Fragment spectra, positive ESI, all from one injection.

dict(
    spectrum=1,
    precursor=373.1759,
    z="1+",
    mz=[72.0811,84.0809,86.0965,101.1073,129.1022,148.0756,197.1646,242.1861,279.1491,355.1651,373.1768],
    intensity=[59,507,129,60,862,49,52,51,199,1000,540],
    ion=["C4H10N+","C5H10N+","C5H12N+","C5H13N2+","C6H13N2O+","C9H10NO+","","","C18H19N2O+ loss of C2H6O4","C20H23N2O4+ loss of H2O","C20H25N2O5+ precursor"]
)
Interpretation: Likely formula C20H24N2O5 ([M+H]+, ion C20H25N2O5+). Observed at 2.3 min.

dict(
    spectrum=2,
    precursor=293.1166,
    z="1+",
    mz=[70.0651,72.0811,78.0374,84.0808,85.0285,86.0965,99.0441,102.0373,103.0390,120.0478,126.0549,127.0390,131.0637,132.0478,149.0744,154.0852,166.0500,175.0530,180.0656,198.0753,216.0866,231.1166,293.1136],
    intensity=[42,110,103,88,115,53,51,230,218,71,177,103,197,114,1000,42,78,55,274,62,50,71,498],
    ion=["C4H8N+","C4H10N+","C2H8NS+","C5H10N+","C4H5O2+","C5H12N+","C5H7O2+","C4H8NS+","C4H7O3+","C4H10NOS+","C6H8NO2+","C6H7O3+","C5H11N2S+","C5H10NOS+","C5H13N2OS+","C8H12NO2+","C8H8NO3+","C6H11N2O2S+","C9H10NO3+","C9H12NO4+ loss of C2H9NOS","C9H14NO5+ loss of C2H7NS","C10H19N2O2S+ loss of CH2O3","C11H21N2O5S+ precursor"]
)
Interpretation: The ion is C11H21N2O5S+. Observed at 2.5 min.

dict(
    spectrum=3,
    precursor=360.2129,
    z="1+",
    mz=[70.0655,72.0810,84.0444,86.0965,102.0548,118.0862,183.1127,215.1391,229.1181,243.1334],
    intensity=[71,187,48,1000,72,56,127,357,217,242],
    ion=["C4H8N+","C4H10N+","C4H6NO+","C5H12N+","C4H8NO2+","C5H12NO2+","C9H15N2O2+","C10H19N2O3+","C10H17N2O4+","C11H19N2O4+"]
)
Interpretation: Likely formula C16H29N3O6 ([M+H]+, ion C16H30N3O6+). Observed at 2.3 min.
Candidates for C16H29N3O6 [M+H]+, with the chance of each: 43% Ile-Glu-Val, CCC(C)C(N)C(=O)NC(CCC(=O)O)C(=O)NC(C(=O)O)C(C)C; 9% Leu-Glu-Val, CC(C)CC(N)C(=O)NC(CCC(=O)O)C(=O)NC(C(=O)O)C(C)C; 48% something else

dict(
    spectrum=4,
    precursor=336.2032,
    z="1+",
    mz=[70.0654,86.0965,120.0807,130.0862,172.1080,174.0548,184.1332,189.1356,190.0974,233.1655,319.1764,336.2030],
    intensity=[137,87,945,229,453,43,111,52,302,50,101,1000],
    ion=["C4H8N+","C5H12N+","C8H10N+","C6H12NO2+","C7H14N3O2+","","","","C10H12N3O+","","C16H23N4O3+ loss of NH3","C16H26N5O3+ precursor"]
)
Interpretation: Level 3: related to the [M+H]+ ion of 2-(2-amino-3-phenylpropanamido)-5-carbamimidamidopentanoic acid, N=C(N)NCCCC(NC(=O)C(N)Cc1ccccc1)C(=O)O, with +CH2 (+14.0157 Da). Ion C16H26N5O3+, neutral C16H25N5O3. Probably one more CH2 (methylated form or homolog); the site is not known. Treat the relationship as a lead only. Observed at 2.0 min.

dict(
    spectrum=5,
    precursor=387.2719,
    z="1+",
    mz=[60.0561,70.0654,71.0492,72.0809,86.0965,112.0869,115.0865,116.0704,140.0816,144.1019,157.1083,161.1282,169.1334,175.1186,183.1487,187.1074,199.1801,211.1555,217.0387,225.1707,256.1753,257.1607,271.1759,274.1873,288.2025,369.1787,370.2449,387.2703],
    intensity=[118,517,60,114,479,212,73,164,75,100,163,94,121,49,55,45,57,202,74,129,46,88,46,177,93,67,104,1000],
    ion=["","C4H8N+","C4H7O+","C4H10N+","C5H12N+","C5H10N3+","C5H11N2O+","C5H10NO2+","C6H10N3O+","C7H14NO2+","C6H13N4O+","C7H17N2O2+","C9H17N2O+","C6H15N4O2+","C10H19N2O+","C8H15N2O3+","C11H23N2O+","C10H19N4O+","","C11H21N4O+","","C11H21N4O3+","C12H23N4O3+","C11H24N5O3+","C12H26N5O3+ loss of C5H9NO","","C17H32N5O4+ loss of NH3","C17H35N6O4+ precursor"]
)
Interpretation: Likely formula C17H34N6O4 ([M+H]+, ion C17H35N6O4+). Observed at 2.1 min.

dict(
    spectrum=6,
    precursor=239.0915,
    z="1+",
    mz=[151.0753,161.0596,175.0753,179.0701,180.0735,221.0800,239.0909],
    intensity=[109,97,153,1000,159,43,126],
    ion=["C9H11O2+ loss of C3H4O3","C10H9O2+ loss of C2H6O3","C11H11O2+ loss of CH2O2 + H2O","C10H11O3+ loss of C2H4O2","","C12H13O4+ loss of H2O","C12H15O5+ precursor"]
)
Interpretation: Likely formula C12H14O5 ([M+H]+, ion C12H15O5+). Observed at 2.3 min.

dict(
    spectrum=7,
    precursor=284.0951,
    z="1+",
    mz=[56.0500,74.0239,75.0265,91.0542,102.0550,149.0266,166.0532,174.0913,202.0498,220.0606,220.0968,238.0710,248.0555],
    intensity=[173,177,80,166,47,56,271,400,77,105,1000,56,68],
    ion=["C3H6N+","C2H4NO2+","","C7H7+","C4H8NO2+","C5H9O3S+","C5H12NO3S+","C11H12NO+","C11H8NO3+ loss of C2H10OS","C11H10NO4+ loss of C2H8S","C12H14NO3+ loss of CH4OS","",""]
)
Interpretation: Likely formula C13H17NO4S ([M+H]+, ion C13H18NO4S+). Likely class: Carboxylic acids and derivatives. Observed at 2.0 min.
Candidates for C13H17NO4S [M+H]+, with the chance of each: 22% 4-methylsulfinyl-2-[(2-phenylacetyl)amino]butanoic acid, CS(=O)CCC(NC(=O)Cc1ccccc1)C(=O)O (in silico); 78% something else

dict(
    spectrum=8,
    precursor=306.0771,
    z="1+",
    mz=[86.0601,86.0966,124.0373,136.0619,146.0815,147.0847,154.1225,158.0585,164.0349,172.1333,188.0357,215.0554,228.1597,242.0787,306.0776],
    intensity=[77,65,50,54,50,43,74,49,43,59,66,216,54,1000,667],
    ion=["C4H8NO+","C5H12N+","C4H7NNaO2+","","C6H12NO3+","C7H15OS+","C9H16NO+","C8H9NNaO+","C8H6NO3+","","C5H11NNaO3S+","C10H10NNaO3+•","","C12H13NNaO3+ loss of CH4OS","C13H17NNaO4S+ precursor"]
)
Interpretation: Likely formula C13H17NO4S ([M+Na]+, ion C13H17NNaO4S+). Likely class: Carboxylic acids and derivatives. This ion alone may not settle the call. Observed at 2.1 min.

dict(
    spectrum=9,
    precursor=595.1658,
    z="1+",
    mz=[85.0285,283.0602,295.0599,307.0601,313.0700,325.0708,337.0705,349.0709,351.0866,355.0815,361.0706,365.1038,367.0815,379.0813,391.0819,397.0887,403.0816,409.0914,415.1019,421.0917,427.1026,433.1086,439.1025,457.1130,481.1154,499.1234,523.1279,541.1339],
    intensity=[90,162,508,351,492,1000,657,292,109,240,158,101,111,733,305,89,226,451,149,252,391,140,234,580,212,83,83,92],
    ion=["C4H5O2+","","C17H11O5+","C18H11O5+","C17H13O6+","C18H13O6+","C19H13O6+","","","C19H15O7+","","","C20H15O7+","","","","","","","","C22H19O9+","","","C23H21O10+","","C25H23O11+ loss of C2H8O4","","C27H25O12+ loss of 3 H2O"]
)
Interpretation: Putatively Vicenin 2 (C27H30O15, [M+H]+): O=c1cc(-c2ccc(O)cc2)oc2c(C3OC(CO)C(O)C(O)C3O)c(O)c(C3OC(CO)C(O)C(O)C3O)c(O)c12 Alternative with the same formula: 5,7-dihydroxy-3-(4-hydroxyphenyl)-6,8-bis[3,4,5-trihydroxy-6-(hydroxymethyl)oxan-2-yl]chromen-4-one (O=c1c(-c2ccc(O)cc2)coc2c(C3OC(CO)C(O)C(O)C3O)c(O)c(C3OC(CO)C(O)C(O)C3O)c(O)c12). Observed at 2.6 min.

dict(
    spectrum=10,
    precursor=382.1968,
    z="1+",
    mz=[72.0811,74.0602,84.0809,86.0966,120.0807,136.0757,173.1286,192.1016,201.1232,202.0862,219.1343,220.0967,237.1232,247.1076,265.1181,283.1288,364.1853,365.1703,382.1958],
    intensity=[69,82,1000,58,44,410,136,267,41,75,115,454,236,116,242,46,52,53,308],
    ion=["C4H10N+","C3H8NO+","C5H10N+","C5H12N+","C8H10N+","C8H10NO+","C8H17N2O2+","C11H14NO2+","C9H17N2O3+","C12H12NO2+","C9H19N2O4+","C12H14NO3+","C12H17N2O3+","C13H15N2O3+","C13H17N2O4+","C13H19N2O5+ loss of C5H9NO","","C18H25N2O6+ loss of NH3","C18H28N3O6+ precursor"]
)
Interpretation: Likely formula C18H27N3O6 ([M+H]+, ion C18H28N3O6+). Observed at 2.0 min.
Candidates for C18H27N3O6 [M+H]+, with the chance of each: 45% Tyr-Thr-Val, CC(C)C(NC(=O)C(NC(=O)C(N)Cc1ccc(O)cc1)C(C)O)C(=O)O; 4% Thr-Tyr-Val, CC(C)C(NC(=O)C(Cc1ccc(O)cc1)NC(=O)C(N)C(C)O)C(=O)O; 51% something else

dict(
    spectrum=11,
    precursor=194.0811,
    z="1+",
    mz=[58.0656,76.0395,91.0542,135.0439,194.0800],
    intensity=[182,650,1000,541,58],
    ion=["C3H8N+","C2H6NO2+","C7H7+ benzyl/tropylium","C8H7O2+ loss of C2H5NO","C10H12NO3+ precursor"]
)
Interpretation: Best structure, with high confidence: Phenylacetylglycine, O=C(O)CNC(=O)Cc1ccccc1 (C10H11NO3, [M+H]+). Observed at 2.0 min.
Candidates for C10H11NO3 [M+H]+, with the chance of each: 92% Phenylacetylglycine, O=C(O)CNC(=O)Cc1ccccc1; 8% something else

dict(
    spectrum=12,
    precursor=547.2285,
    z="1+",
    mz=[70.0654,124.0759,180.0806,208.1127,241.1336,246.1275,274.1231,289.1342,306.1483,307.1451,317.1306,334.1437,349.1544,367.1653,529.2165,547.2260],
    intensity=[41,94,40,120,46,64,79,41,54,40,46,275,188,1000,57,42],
    ion=["C4H8N+","C7H10NO+","C13H10N+","C15H14N+","C15H17N2O+","C18H16N+","C19H16NO+","C19H17N2O+","C20H20NO2+","","","C21H20NO3+","C21H21N2O3+","C21H23N2O4+","C27H33N2O9+ loss of H2O","C27H35N2O10+ precursor"]
)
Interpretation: Likely formula C27H34N2O10 ([M+H]+, ion C27H35N2O10+). Observed at 2.4 min.

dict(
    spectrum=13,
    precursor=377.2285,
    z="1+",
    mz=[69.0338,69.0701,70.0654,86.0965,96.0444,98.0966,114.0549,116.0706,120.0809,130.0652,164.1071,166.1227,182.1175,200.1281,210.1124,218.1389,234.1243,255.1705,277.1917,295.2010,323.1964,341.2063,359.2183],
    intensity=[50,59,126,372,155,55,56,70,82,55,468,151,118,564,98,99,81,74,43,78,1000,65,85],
    ion=["C4H5O+","C5H9+","C4H8N+","C5H12N+","C5H6NO+","C6H12N+","C5H8NO2+","C5H10NO2+","C8H10N+","C9H8N+","C10H14NO+","C10H16NO+","C10H16NO2+","C10H18NO3+","","C10H20NO4+","","C13H23N2O3+","C16H25N2O2+","C16H27N2O3+ loss of CH6O4","C17H27N2O4+ loss of 3 H2O","C17H29N2O5+ loss of 2 H2O","C17H31N2O6+ loss of H2O"]
)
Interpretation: Likely formula C17H32N2O7 ([M+H]+, ion C17H33N2O7+). Observed at 2.3 min.

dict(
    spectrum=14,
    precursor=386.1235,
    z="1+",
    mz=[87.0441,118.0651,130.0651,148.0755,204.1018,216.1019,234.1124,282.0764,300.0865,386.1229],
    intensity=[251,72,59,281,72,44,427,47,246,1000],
    ion=["C4H7O2+","C8H8N+","C9H8N+","C9H10NO+","C12H14NO2+","C13H14NO2+","C13H16NO3+","C16H12NO4+","C16H14NO5+ loss of C4H6O2","C20H20NO7+ precursor"]
)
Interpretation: Precursor ion composition C20H20NO7+; no structure assigned. Observed at 2.2 min.

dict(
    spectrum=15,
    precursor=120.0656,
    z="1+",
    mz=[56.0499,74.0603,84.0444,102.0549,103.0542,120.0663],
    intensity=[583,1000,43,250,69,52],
    ion=["C3H6N+ loss of CH2O2 + H2O","C3H8NO+ loss of CH2O2","C4H6NO+ loss of 2 H2O","C4H8NO2+ loss of H2O","","C4H10NO3+ precursor"]
)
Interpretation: The ion is C4H10NO3+. Possibly formed in the source. Observed at 2.4 min.

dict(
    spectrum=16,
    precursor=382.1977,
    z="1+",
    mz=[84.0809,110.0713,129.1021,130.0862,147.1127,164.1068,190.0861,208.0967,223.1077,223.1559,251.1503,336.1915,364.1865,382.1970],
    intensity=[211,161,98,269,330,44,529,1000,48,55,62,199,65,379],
    ion=["C5H10N+","C5H8N3+","C6H13N2O+","C6H12NO2+","","C10H14NO+","C11H12NO2+","C11H14NO3+","C11H15N2O3+","","","C17H26N3O4+ loss of CH2O2","C18H26N3O5+ loss of H2O","C18H28N3O6+ precursor"]
)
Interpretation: Likely formula C18H27N3O6 ([M+H]+, ion C18H28N3O6+). Observed at 2.4 min.

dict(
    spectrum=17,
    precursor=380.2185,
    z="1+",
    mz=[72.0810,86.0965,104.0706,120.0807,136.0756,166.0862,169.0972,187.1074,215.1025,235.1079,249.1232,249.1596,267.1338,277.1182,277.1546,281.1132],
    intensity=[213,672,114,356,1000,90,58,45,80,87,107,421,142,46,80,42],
    ion=["C4H10N+","C5H12N+","C4H10NO2+","C8H10N+","C8H10NO+","C9H12NO2+","C8H13N2O2+","C8H15N2O3+","C9H15N2O4+","C12H15N2O3+","C13H17N2O3+","C14H21N2O2+","C13H19N2O4+","C14H17N2O4+","C15H21N2O3+","C13H17N2O5+ loss of C6H13N"]
)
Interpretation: Likely formula C19H29N3O5 ([M+H]+, ion C19H30N3O5+). Observed at 2.5 min.

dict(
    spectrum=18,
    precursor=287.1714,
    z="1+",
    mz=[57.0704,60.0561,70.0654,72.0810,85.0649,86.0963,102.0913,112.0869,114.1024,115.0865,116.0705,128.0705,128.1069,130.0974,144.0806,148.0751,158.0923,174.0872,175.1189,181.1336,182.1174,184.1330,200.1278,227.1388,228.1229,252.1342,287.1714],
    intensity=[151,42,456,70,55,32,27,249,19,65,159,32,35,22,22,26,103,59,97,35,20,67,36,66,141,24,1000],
    ion=["C4H9+","","C4H8N+","C4H10N+","C5H9O+","","C5H12NO+","C5H10N3+","C5H12N3+","C5H11N2O+","C5H10NO2+","","","C5H12N3O+","","","C6H12N3O2+","","C6H15N4O2+","C10H17N2O+","C10H16NO2+","C10H18NO2+","C10H18NO3+ loss of C2H5N3O","C11H19N2O3+ loss of CH4N2O","C11H18NO4+ loss of CH5N3","","C12H23N4O4+ precursor"]
)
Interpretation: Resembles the [M+H]+ spectrum of Arg-C5:0 (CCCCC(=O)NC(CCCN=C(N)N)C(=O)O, m/z 259.1765); the precursor differs by +CO. Formula C12H22N4O4, [M+H]+. The formula is firmer than the structure. Observed at 2.3 min.

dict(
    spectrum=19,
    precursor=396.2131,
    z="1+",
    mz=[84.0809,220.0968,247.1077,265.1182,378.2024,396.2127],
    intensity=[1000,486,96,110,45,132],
    ion=["C5H10N+","C12H14NO3+","C13H15N2O3+","C13H17N2O4+","C19H28N3O5+ loss of H2O","C19H30N3O6+ precursor"]
)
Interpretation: Likely formula C19H29N3O6 ([M+H]+, ion C19H30N3O6+). Observed at 2.5 min.

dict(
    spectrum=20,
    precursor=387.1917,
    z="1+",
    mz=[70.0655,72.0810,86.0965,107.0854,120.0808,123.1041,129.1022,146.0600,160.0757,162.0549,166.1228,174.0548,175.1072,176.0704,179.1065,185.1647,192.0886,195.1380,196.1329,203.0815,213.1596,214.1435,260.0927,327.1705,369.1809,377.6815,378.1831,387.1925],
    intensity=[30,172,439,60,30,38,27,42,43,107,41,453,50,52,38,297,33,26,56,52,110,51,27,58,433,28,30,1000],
    ion=["C4H8N+","C4H10N+","C5H12N+","C8H11+","C8H10N+","","C6H13N2O+","C9H8NO+","C10H10NO+","C9H8NO2+","C10H16NO+","C10H8NO2+","C7H15N2O3+","C10H10NO2+","C11H15O2+","C10H21N2O+","","C12H19O2+","C11H18NO2+","C11H11N2O2+","C11H21N2O2+","C11H20NO3+","C14H14NO4+","C19H23N2O3+ loss of C2H4O2","C21H25N2O4+ loss of H2O","","","C21H27N2O5+ precursor"]
)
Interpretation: Likely formula C21H26N2O5 ([M+H]+, ion C21H27N2O5+). Observed at 2.6 min.

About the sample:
Source given for the study: environmental samples
Mass spectrometer: Q Exactive
Run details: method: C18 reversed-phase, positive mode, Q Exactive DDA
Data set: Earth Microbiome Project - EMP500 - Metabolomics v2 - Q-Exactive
